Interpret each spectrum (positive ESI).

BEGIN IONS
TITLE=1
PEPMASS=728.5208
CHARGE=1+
728.5209 79 C40H75NO8P+ precursor
713.5496 11
713.4982 100
701.5585 81
654.4239 17
184.0721 60 C5H15NO4P+
END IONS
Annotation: Level 3: PC 32:3 | C40H74NO8P | [M+H]+. tR 315 s.

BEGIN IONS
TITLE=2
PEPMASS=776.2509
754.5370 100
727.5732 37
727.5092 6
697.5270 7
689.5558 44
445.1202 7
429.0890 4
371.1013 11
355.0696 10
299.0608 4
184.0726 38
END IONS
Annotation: Unassigned. tR 333 s.

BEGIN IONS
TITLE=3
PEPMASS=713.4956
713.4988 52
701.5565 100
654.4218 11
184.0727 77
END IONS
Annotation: Unknown. tR 315 s.

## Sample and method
Species: Homo sapiens
Material: plasma
Dataset: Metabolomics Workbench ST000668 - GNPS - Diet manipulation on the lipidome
